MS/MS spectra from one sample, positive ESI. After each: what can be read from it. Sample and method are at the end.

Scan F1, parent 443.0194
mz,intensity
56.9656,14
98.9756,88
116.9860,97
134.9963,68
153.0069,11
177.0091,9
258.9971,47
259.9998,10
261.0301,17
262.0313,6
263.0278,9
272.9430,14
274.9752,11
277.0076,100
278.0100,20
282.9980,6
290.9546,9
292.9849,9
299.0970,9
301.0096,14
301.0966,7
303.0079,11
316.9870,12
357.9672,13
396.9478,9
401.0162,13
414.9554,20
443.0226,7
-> Not annotated. Collision energy 27.5.

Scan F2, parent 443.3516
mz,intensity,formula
67.0549,21,C5H7+
69.0705,20,C5H9+
81.0703,43,C6H9+
93.0702,43,C7H9+
95.0858,100,C7H11+
105.0701,29,C8H9+
107.0857,73,C8H11+
109.1013,42,C8H13+
119.0855,68,C9H11+
121.1011,59,C9H13+
123.1166,20,C9H15+
133.1008,39,C10H13+
135.1166,44,C10H15+
147.1166,42,C11H15+
149.1322,28,C11H17+
161.1322,35,C12H17+
163.1477,49,C12H19+
173.1322,14,C13H17+
175.1478,23,C13H19+
177.1638,19,C13H21+
189.1635,63,C14H21+
191.1791,36,C14H23+
203.1792,33,C15H23+
217.1945,26,C16H25+
379.3354,25,C28H43+ (CH2O2 + H2O lost)
397.3456,59,C28H45O+ (CH2O2 lost)
425.3410,34,C29H45O2+ (H2O lost)
443.3467,16,
-> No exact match. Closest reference: Ursolic acid, CC1CCC2(C(=O)O)CCC3(C)C(=CCC4C5(C)CCC(O)C(C)(C)C5CCC43C)C2C1C ([M+H]+ 457.3676), shifted by -14.0157 (-CH2). Likely C29H46O3, observed as [M+H]+. Suggests one CH2 fewer (demethylated form or lower homolog). Collision energy 27.5.

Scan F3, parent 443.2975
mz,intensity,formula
60.0564,6,
69.0705,10,C5H9+
70.0658,19,C4H8N+
86.0969,100,C5H12N+
112.0872,3,
116.0707,8,C5H10NO2+
128.1070,19,C7H14NO+
147.0440,3,
156.1129,7,C7H14N3O+
158.0923,6,C6H12N3O2+
175.1188,15,C6H15N4O2+
271.1756,4,
443.2968,54,precursor
-> Likely formula C20H38N6O5 ([M+H]+, ion C20H39N6O5+). Collision energy 27.5.
Possible structures for C20H38N6O5 [M+H]+ (probability): Leupeptin acid, CC(=O)NC(CC(C)C)C(=O)NC(CC(C)C)C(=O)NC(CCCN=C(N)N)C(=O)O, p=0.30; none of these, p=0.70

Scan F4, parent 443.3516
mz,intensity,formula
55.0551,10,
67.0549,14,C5H7+
69.0705,13,C5H9+
79.0547,8,C6H7+
81.0704,25,C6H9+
83.0861,9,C6H11+
93.0702,17,C7H9+
95.0858,35,C7H11+
105.0701,20,C8H9+
107.0858,27,C8H11+
109.1013,23,C8H13+
119.0856,23,C9H11+
121.1012,21,C9H13+
123.1167,8,C9H15+
131.0855,8,C10H11+
133.1010,20,C10H13+
135.1167,17,C10H15+
147.1166,9,C11H15+
159.1164,8,C12H15+
161.1322,10,C12H17+
175.1479,13,C13H19+
177.1635,10,C13H21+
189.1633,11,C14H21+
217.1587,12,
231.1739,24,
271.2041,7,
425.3423,15,C29H45O2+ (H2O lost)
443.3520,100,precursor
-> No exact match. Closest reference: Panaxatriol, CC1(C)CCCC(C)(C2CCC3(C)C2C(O)CC2C4(C)CCC(O)C(C)(C)C4C(O)CC23C)O1 ([M+H-H2O]+ 459.3833), shifted by -16.0313 (-CH4). That gives C29H47O3+. The scaffold is a hypothesis. Collision energy 27.5.

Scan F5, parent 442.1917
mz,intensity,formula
57.0343,7,C3H5O+
57.0707,5,C4H9+
61.0292,3,
67.0550,7,C5H7+
69.0341,20,C4H5O+
71.0498,10,C4H7O+
85.0289,45,C4H5O2+
85.0654,8,C5H9O+
87.0445,9,C4H7O2+
95.0495,18,C6H7O+
97.0287,20,C5H5O2+
113.0599,44,C6H9O2+
115.0391,6,C5H7O3+
127.0388,8,C6H7O3+
131.0702,100,C6H11O3+
133.0495,4,C5H9O4+
145.0494,11,C6H9O4+
163.0596,5,C6H11O5+
293.1225,16,C12H21O8+ (C5H11NO4 lost)
-> Likely formula C17H28O12 ([M+NH4]+, ion C17H32NO12+). Collision energy 27.5.

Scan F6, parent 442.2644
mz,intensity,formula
57.0343,27,C3H5O+
59.0498,6,C3H7O+
61.0291,6,C2H5O2+
69.0342,78,C4H5O+
71.0861,3,
73.0290,4,
75.0446,3,
81.0340,5,C5H5O+
85.0289,100,C4H5O2+
87.0445,52,C4H7O2+
92.0898,5,
97.0287,65,C5H5O2+
99.0445,4,C5H7O2+
109.0285,5,C6H5O2+
115.0391,44,C5H7O3+
127.0389,14,C6H7O3+
133.0495,43,C5H9O4+
145.0494,21,C6H9O4+
150.0763,5,C5H12NO4+
163.0600,10,C6H11O5+
170.1535,8,C10H20NO+
182.1537,4,C11H20NO+
198.1490,4,C11H20NO2+
210.1485,4,C12H20NO2+
-> CCCCCCCCOC1OC(COC2OCC(O)C(O)C2O)C(O)C(O)C1O or a close isomer (C19H36O10, [M+NH4]+). Class: Fatty Acyls. Collision energy 27.5.
Possible structures for C19H36O10 [M+NH4]+ (probability): CCCCCCCCOC1OC(COC2OCC(O)C(O)C2O)C(O)C(O)C1O, p=0.14; none of these, p=0.86

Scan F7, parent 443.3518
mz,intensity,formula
69.0706,18,C5H9+
81.0703,38,C6H9+
93.0703,39,C7H9+
95.0859,47,C7H11+
105.0700,31,C8H9+
107.0858,60,C8H11+
109.1013,30,C8H13+
119.0856,64,C9H11+
121.1010,44,C9H13+
133.1010,30,C10H13+
135.1167,39,C10H15+
145.1010,23,C11H13+
147.1165,23,C11H15+
151.1117,21,C10H15O+
159.1165,30,C12H15+
161.1323,35,C12H17+
163.1476,27,C12H19+
173.1318,16,C13H17+
179.1428,61,C12H19O+
187.1485,15,C14H19+
199.1473,15,
201.1639,29,C15H21+
203.1790,34,C15H23+
217.1584,46,C15H21O+
235.1687,36,
407.3301,100,C29H43O+ (2 H2O lost)
425.3402,43,
443.3507,54,precursor
-> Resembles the [M+H-2H2O]+ spectrum of Protopanaxatriol (CC(C)=CCCC(C)(O)C1CCC2(C)C1C(O)CC1C3(C)CCC(O)C(C)(C)C3C(O)CC12C, m/z 441.3727); the precursor differs by +O -CH2. Ion formula C29H47O3+. The link is tentative. Collision energy 27.5.

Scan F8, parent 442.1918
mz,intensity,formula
57.0344,7,C3H5O+
57.0707,7,C4H9+
61.0291,4,C2H5O2+
67.0549,8,C5H7+
69.0341,22,C4H5O+
71.0498,4,
85.0289,52,C4H5O2+
85.0652,5,C5H9O+
87.0445,9,C4H7O2+
95.0495,21,C6H7O+
97.0286,18,C5H5O2+
109.0287,3,
113.0599,42,C6H9O2+
115.0390,8,C5H7O3+
127.0391,9,C6H7O3+
131.0701,100,C6H11O3+
133.0493,5,C5H9O4+
145.0493,11,C6H9O4+
163.0601,5,C6H11O5+
293.1224,16,C12H21O8+ (C5H11NO4 lost)
-> Likely formula C17H28O12 ([M+NH4]+, ion C17H32NO12+). Collision energy 27.5.

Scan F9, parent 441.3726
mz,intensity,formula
67.0549,26,C5H7+
69.0706,23,C5H9+
79.0548,16,C6H7+
81.0704,61,C6H9+
91.0546,18,C7H7+
93.0702,44,C7H9+
95.0859,100,C7H11+
105.0701,49,C8H9+
107.0858,74,C8H11+
109.1014,53,C8H13+
119.0856,78,C9H11+
121.1012,54,C9H13+
123.1168,22,C9H15+
131.0854,22,C10H11+
133.1011,49,C10H13+
135.1167,36,C10H15+
145.1011,41,C11H13+
147.1165,27,C11H15+
149.1325,16,C11H17+
159.1166,40,C12H15+
161.1324,20,C12H17+
173.1321,23,C13H17+
187.1481,16,C14H19+
189.1632,16,C14H21+
191.1793,22,C14H23+
201.1629,16,
215.1789,17,C16H23+
423.3658,18,
-> Likely formula C30H48O2 ([M+H]+, ion C30H49O2+). Class: Prenol lipids. Collision energy 27.5.
Possible structures for C30H48O2 [M+H]+ (probability): Soyaspongenol C, CC1(C)C=CC2(C)CCC3(C)C(=CCC4C5(C)CCC(O)C(C)(CO)C5CCC43C)C2C1, p=0.08; betulone, C=C(C)C1CCC2(CO)CCC3(C)C(CCC4C5(C)CCC(=O)C(C)(C)C5CCC43C)C12, p=0.08; allobetulone, CC1(C)CCC23CCC4(C)C(CCC5C6(C)CCC(=O)C(C)(C)C6CCC54C)C2C1OC3, p=0.06; none of these, p=0.78

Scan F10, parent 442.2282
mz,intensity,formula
57.0343,23,C3H5O+
69.0342,19,C4H5O+
71.0499,3,
72.0814,8,
85.0288,12,C4H5O2+
87.0446,10,C4H7O2+
95.0858,10,C7H11+
97.0287,13,C5H5O2+
113.0963,100,C7H13O+
115.0390,8,C5H7O3+
118.0659,4,
119.0730,42,
131.1065,15,C7H15O2+
133.0494,7,C5H9O4+
134.0598,10,
135.0676,6,
252.1017,7,
254.1175,9,
269.1279,18,
298.1074,4,
315.1333,27,
414.2016,7,
-> Composition C18H36NO11+; not identified further. Class: Fatty Acyls. Collision energy 27.5.

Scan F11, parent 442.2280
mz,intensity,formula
55.0550,4,C4H7+
57.0343,10,C3H5O+
69.0341,29,C4H5O+
71.0498,15,C4H7O+
72.0813,8,
81.0703,4,C6H9+
85.0289,21,C4H5O2+
87.0445,18,C4H7O2+
95.0858,28,C7H11+
97.0287,21,C5H5O2+
113.0963,100,C7H13O+
115.0391,18,C5H7O3+
118.0653,4,
119.0730,42,
127.0755,5,C7H11O2+
131.1066,29,C7H15O2+
133.0493,15,C5H9O4+
134.0603,8,
135.0674,3,
137.0595,16,C8H9O2+
167.0700,19,C9H11O3+
252.1010,7,
254.1177,11,
256.0964,5,
269.1278,17,
302.1143,4,
315.1335,30,
414.2027,7,
-> Composition C18H36NO11+; not identified further. Class: Fatty Acyls. Collision energy 27.5.

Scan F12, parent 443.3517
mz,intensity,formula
67.0549,33,C5H7+
69.0705,40,C5H9+
81.0704,74,C6H9+
91.0546,28,C7H7+
93.0701,73,C7H9+
95.0858,95,C7H11+
105.0701,61,C8H9+
107.0858,96,C8H11+
109.1014,58,C8H13+
119.0855,83,C9H11+
121.1013,78,C9H13+
123.1170,28,
133.1010,70,C10H13+
135.1166,59,C10H15+
145.1011,43,C11H13+
147.1167,55,C11H15+
149.1325,33,C11H17+
157.1007,25,C12H13+
159.1168,54,C12H15+
161.1324,43,C12H17+
163.1478,27,C12H19+
173.1321,31,C13H17+
175.1481,44,C13H19+
189.1635,27,C14H21+
203.1428,100,
407.3295,37,
425.3422,35,C29H45O2+ (H2O lost)
443.3526,58,precursor
-> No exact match. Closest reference: Asiatic Acid, CC1CCC2(C(=O)O)CCC3(C)C(=CCC4C5(C)CC(O)C(O)C(C)(CO)C5CCC43C)C2C1C ([M+H-H2O]+ 471.3469), shifted by -27.9949 (-CO). That gives C29H47O3+. The formula is firmer than the structure. Collision energy 27.5.

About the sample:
Source given for the study: Crataegus pinnatifida
Mass spectrometer: Q Exactive
Study: Reference metabolome of Crataegus pinnatifida, several tissues, redundant spectra removed
